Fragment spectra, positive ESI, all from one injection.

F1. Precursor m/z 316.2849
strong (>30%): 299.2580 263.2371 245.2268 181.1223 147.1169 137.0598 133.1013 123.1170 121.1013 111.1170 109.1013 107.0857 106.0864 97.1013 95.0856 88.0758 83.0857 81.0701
Ion formula C18H38NO3+; adduct and structure open. (p = 0.99). Retention 9.6 min.
Peaks: 81.0701: C6H9+; 83.0857: C6H11+; 95.0856: C7H11+; 97.1013: C7H13+; 107.0857: C8H11+; 109.1013: C8H13+; 111.1170: C8H15+; 121.1013: C9H13+; 123.1170: C9H15+; 133.1013: C10H13+; 147.1169: C11H15+; 245.2268: C18H29+; 263.2371: C18H31O+; 299.2580: C18H35O3+

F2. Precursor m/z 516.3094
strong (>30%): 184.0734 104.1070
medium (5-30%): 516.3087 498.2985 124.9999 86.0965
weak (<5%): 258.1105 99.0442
Fragments are those of a lysophosphatidylcholine. Mass fits LPC 18:4, C26H46NO7P, as [M+H]+. Retention 9.6 min.
Peaks: 86.0965: C5H12N+; 104.1070: C5H14NO+; 124.9999: C2H6O4P+; 184.0734: C5H15NO4P+; 498.2985: C26H45NO6P+; 516.3087: C26H47NO7P+ precursor

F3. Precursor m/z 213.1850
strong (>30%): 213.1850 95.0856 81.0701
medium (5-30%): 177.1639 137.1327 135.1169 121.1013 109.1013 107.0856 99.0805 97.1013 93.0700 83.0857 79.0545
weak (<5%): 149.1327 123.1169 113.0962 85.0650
Ion C13H25O2+, likely [M+H]+ of C13H24O2; structure open. (p = 0.91). Retention 9.6 min.
Peaks: 79.0545: C6H7+; 81.0701: C6H9+; 83.0857: C6H11+; 85.0650: C5H9O+; 93.0700: C7H9+; 95.0856: C7H11+; 97.1013: C7H13+; 99.0805: C6H11O+; 107.0856: C8H11+; 109.1013: C8H13+; 113.0962: C7H13O+; 135.1169: C10H15+; 137.1327: C10H17+; 149.1327: C11H17+; 177.1639: C13H21+; 213.1850: C13H25O2+ precursor

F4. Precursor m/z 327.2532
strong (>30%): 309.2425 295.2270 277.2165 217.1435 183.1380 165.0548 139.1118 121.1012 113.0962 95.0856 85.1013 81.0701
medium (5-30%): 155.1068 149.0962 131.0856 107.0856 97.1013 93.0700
Ion C19H35O4+, likely [M+H]+ of C19H34O4; structure open. (p = 0.95). Retention 9.7 min.
Peaks: 81.0701: C6H9+; 85.1013: C6H13+; 93.0700: C7H9+; 95.0856: C7H11+; 97.1013: C7H13+; 107.0856: C8H11+; 113.0962: C7H13O+; 121.1012: C9H13+; 131.0856: C10H11+; 139.1118: C9H15O+; 149.0962: C10H13O+; 155.1068: C9H15O2+; 183.1380: C11H19O2+; 217.1435: C11H21O4+; 277.2165: C18H29O2+; 295.2270: C18H31O3+; 309.2425: C19H33O3+

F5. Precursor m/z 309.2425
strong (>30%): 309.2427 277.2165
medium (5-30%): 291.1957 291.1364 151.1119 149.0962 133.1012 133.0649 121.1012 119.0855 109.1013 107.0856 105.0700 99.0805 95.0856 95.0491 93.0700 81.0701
Ion formula C19H33O3+; adduct and structure open. (p = 1.00). Retention 9.7 min.
Peaks: 81.0701: C6H9+; 93.0700: C7H9+; 95.0491: C6H7O+; 95.0856: C7H11+; 99.0805: C6H11O+; 105.0700: C8H9+; 107.0856: C8H11+; 109.1013: C8H13+; 119.0855: C9H11+; 121.1012: C9H13+; 133.0649: C9H9O+; 133.1012: C10H13+; 149.0962: C10H13O+; 151.1119: C10H15O+; 277.2165: C18H29O2+; 309.2427: C19H33O3+ precursor

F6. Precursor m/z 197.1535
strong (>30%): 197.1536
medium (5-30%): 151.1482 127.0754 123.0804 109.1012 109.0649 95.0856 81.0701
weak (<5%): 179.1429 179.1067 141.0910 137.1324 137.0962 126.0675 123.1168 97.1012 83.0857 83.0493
Ion formula C12H21O2+; adduct and structure open. (p = 1.00). Retention 9.7 min.
Peaks: 81.0701: C6H9+; 83.0493: C5H7O+; 83.0857: C6H11+; 95.0856: C7H11+; 97.1012: C7H13+; 109.0649: C7H9O+; 109.1012: C8H13+; 123.0804: C8H11O+; 123.1168: C9H15+; 127.0754: C7H11O2+; 137.0962: C9H13O+; 137.1324: C10H17+; 141.0910: C8H13O2+; 151.1482: C11H19+; 179.1429: C12H19O+; 197.1536: C12H21O2+ precursor

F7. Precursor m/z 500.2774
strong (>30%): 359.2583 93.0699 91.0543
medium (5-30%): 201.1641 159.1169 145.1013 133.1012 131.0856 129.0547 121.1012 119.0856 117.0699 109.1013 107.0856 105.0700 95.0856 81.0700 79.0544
Lipid: LPE 20:5 (C25H42NO7P, [M+H]+). Retention 9.8 min.
Peaks: 79.0544: C6H7+; 81.0700: C6H9+; 91.0543: C7H7+; 93.0699: C7H9+; 95.0856: C7H11+; 105.0700: C8H9+; 107.0856: C8H11+; 109.1013: C8H13+; 117.0699: C9H9+; 119.0856: C9H11+; 121.1012: C9H13+; 129.0547: C6H9O3+; 131.0856: C10H11+; 133.1012: C10H13+; 145.1013: C11H13+; 159.1169: C12H15+; 201.1641: C15H21+; 359.2583: C23H35O3+

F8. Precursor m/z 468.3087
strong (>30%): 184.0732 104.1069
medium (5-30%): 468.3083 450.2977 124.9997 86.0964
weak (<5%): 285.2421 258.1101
Fragments are those of a lysophosphatidylcholine. Mass fits LPC 14:0, C22H46NO7P, as [M+H]+. Retention 9.8 min.
Peaks: 86.0964: C5H12N+; 104.1069: C5H14NO+; 124.9997: C2H6O4P+; 184.0732: C5H15NO4P+; 450.2977: C22H45NO6P+; 468.3083: C22H47NO7P+ precursor

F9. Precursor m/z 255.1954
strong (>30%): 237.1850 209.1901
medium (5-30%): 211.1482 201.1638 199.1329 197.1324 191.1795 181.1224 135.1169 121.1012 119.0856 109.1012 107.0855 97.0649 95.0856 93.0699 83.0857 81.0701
Ion formula C15H27O3+; adduct and structure open. (p = 1.00). Retention 9.8 min.
Peaks: 81.0701: C6H9+; 83.0857: C6H11+; 93.0699: C7H9+; 95.0856: C7H11+; 97.0649: C6H9O+; 107.0855: C8H11+; 109.1012: C8H13+; 119.0856: C9H11+; 121.1012: C9H13+; 135.1169: C10H15+; 181.1224: C11H17O2+; 191.1795: C14H23+; 199.1329: C11H19O3+; 201.1638: C15H21+; 209.1901: C14H25O+; 237.1850: C15H25O2+

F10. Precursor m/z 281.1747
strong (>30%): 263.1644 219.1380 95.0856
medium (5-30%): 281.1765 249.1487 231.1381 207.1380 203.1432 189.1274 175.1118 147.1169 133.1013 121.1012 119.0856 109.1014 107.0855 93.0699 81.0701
Ion formula C16H25O4+; adduct and structure open. (p = 1.00). Retention 9.8 min.
Peaks: 81.0701: C6H9+; 93.0699: C7H9+; 95.0856: C7H11+; 107.0855: C8H11+; 109.1014: C8H13+; 119.0856: C9H11+; 121.1012: C9H13+; 133.1013: C10H13+; 147.1169: C11H15+; 175.1118: C12H15O+; 189.1274: C13H17O+; 203.1432: C14H19O+; 207.1380: C13H19O2+; 219.1380: C14H19O2+; 231.1381: C15H19O2+; 249.1487: C15H21O3+; 263.1644: C16H23O3+; 281.1765: C16H25O4+ precursor

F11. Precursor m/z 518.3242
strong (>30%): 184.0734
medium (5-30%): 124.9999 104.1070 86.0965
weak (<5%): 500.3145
Level 3: LPC 18:3 | C26H48NO7P | [M+H]+. Retention 9.8 min.
Peaks: 86.0965: C5H12N+; 104.1070: C5H14NO+; 124.9999: C2H6O4P+; 184.0734: C5H15NO4P+

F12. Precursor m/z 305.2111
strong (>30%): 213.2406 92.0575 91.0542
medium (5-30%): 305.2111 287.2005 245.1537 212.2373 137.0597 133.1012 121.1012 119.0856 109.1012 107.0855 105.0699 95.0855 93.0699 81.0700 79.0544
Ion formula C19H29O3+; adduct and structure open. (p = 1.00). Retention 9.8 min.
Peaks: 79.0544: C6H7+; 81.0700: C6H9+; 91.0542: C7H7+; 93.0699: C7H9+; 95.0855: C7H11+; 105.0699: C8H9+; 107.0855: C8H11+; 109.1012: C8H13+; 119.0856: C9H11+; 121.1012: C9H13+; 133.1012: C10H13+; 137.0597: C8H9O2+; 245.1537: C16H21O2+; 287.2005: C19H27O2+; 305.2111: C19H29O3+ precursor

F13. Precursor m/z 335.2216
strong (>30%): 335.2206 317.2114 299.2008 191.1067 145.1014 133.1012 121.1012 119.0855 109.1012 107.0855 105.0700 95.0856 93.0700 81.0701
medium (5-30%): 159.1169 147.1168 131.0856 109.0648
Ion formula C20H31O4+; adduct and structure open. (p = 1.00). Retention 9.9 min.
Peaks: 81.0701: C6H9+; 93.0700: C7H9+; 95.0856: C7H11+; 105.0700: C8H9+; 107.0855: C8H11+; 109.0648: C7H9O+; 109.1012: C8H13+; 119.0855: C9H11+; 121.1012: C9H13+; 131.0856: C10H11+; 133.1012: C10H13+; 145.1014: C11H13+; 147.1168: C11H15+; 159.1169: C12H15+; 191.1067: C12H15O2+; 299.2008: C20H27O2+; 317.2114: C20H29O3+; 335.2206: C20H31O4+ precursor

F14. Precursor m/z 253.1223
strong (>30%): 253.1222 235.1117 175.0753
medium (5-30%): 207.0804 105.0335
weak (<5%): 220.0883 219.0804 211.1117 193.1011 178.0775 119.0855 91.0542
Ion C17H17O2+, likely [M+H]+ of C17H16O2; structure open. (p = 0.99). Retention 9.9 min.
Peaks: 105.0335: C7H5O+; 175.0753: C11H11O2+; 207.0804: C15H11O+; 235.1117: C17H15O+; 253.1222: C17H17O2+ precursor

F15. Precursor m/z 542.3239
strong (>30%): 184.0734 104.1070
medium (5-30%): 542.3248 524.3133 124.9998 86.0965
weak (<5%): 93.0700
lysophosphatidylcholine; LPC 20:5; C28H48NO7P; [M+H]+. Retention 9.9 min.
Peaks: 86.0965: C5H12N+; 104.1070: C5H14NO+; 124.9998: C2H6O4P+; 184.0734: C5H15NO4P+; 524.3133: C28H47NO6P+; 542.3248: C28H49NO7P+ precursor

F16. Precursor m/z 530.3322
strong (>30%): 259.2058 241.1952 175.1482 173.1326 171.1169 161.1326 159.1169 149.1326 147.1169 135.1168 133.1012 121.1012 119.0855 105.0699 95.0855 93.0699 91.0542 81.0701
Ion C27H48NO9+, likely [M+NH4]+ of C27H44O9; structure open. (p = 0.97). Retention 9.9 min.
Peaks: 81.0701: C6H9+; 91.0542: C7H7+; 93.0699: C7H9+; 95.0855: C7H11+; 105.0699: C8H9+; 119.0855: C9H11+; 121.1012: C9H13+; 133.1012: C10H13+; 135.1168: C10H15+; 147.1169: C11H15+; 149.1326: C11H17+; 159.1169: C12H15+; 161.1326: C12H17+; 171.1169: C13H15+; 173.1326: C13H17+; 175.1482: C13H19+; 241.1952: C18H25+; 259.2058: C18H27O+

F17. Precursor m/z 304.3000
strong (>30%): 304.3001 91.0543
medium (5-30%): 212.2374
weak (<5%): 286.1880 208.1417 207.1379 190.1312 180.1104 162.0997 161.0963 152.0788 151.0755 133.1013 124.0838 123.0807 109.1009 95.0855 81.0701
Ion formula C21H38N+; adduct and structure open. (p = 0.99). Retention 9.9 min.
Peaks: 81.0701: C6H9+; 91.0543: C7H7+; 95.0855: C7H11+; 109.1009: C8H13+; 133.1013: C10H13+; 212.2374: C14H30N+; 304.3001: C21H38N+ precursor

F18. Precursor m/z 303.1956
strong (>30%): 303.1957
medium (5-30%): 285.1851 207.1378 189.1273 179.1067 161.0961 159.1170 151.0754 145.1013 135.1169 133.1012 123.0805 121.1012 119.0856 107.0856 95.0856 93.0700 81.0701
Ion formula C19H27O3+; adduct and structure open. (p = 1.00). Retention 9.9 min.
Peaks: 81.0701: C6H9+; 93.0700: C7H9+; 95.0856: C7H11+; 107.0856: C8H11+; 119.0856: C9H11+; 121.1012: C9H13+; 123.0805: C8H11O+; 133.1012: C10H13+; 135.1169: C10H15+; 145.1013: C11H13+; 151.0754: C9H11O2+; 159.1170: C12H15+; 161.0961: C11H13O+; 179.1067: C11H15O2+; 189.1273: C13H17O+; 207.1378: C13H19O2+; 285.1851: C19H25O2+; 303.1957: C19H27O3+ precursor

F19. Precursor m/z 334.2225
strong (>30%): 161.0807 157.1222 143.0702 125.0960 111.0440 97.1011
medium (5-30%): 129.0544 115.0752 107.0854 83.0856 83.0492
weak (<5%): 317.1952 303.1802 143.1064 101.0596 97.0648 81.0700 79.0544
Ion C16H32NO6+, likely [M+NH4]+ of C16H28O6; structure open. Likely class: Fatty Acyls. (p = 0.98). Retention 10.0 min.
Peaks: 83.0492: C5H7O+; 83.0856: C6H11+; 97.1011: C7H13+; 107.0854: C8H11+; 111.0440: C6H7O2+; 115.0752: C6H11O2+; 125.0960: C8H13O+; 129.0544: C6H9O3+; 143.0702: C7H11O3+; 157.1222: C9H17O2+; 161.0807: C7H13O4+

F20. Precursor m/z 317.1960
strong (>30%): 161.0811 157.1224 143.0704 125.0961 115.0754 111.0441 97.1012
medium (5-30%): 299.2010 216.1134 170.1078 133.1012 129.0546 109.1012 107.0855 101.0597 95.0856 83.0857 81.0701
Ion C16H29O6+, likely [M+H]+ of C16H28O6; structure open. (p = 0.97). Retention 10.0 min.
Peaks: 81.0701: C6H9+; 83.0857: C6H11+; 95.0856: C7H11+; 97.1012: C7H13+; 101.0597: C5H9O2+; 107.0855: C8H11+; 109.1012: C8H13+; 111.0441: C6H7O2+; 115.0754: C6H11O2+; 125.0961: C8H13O+; 129.0546: C6H9O3+; 133.1012: C10H13+; 143.0704: C7H11O3+; 157.1224: C9H17O2+; 161.0811: C7H13O4+

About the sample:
Source given for the study: environmental samples
Mass spectrometer: Q Exactive
Study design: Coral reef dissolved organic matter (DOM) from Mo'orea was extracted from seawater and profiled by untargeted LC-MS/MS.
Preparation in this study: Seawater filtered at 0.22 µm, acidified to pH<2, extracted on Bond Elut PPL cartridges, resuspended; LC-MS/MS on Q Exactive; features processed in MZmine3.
Material: seawater DOM (PPL extract)
Setting: coral reef, Mo'orea
Method: Q Exactive LC-MS/MS, PPL extract
Data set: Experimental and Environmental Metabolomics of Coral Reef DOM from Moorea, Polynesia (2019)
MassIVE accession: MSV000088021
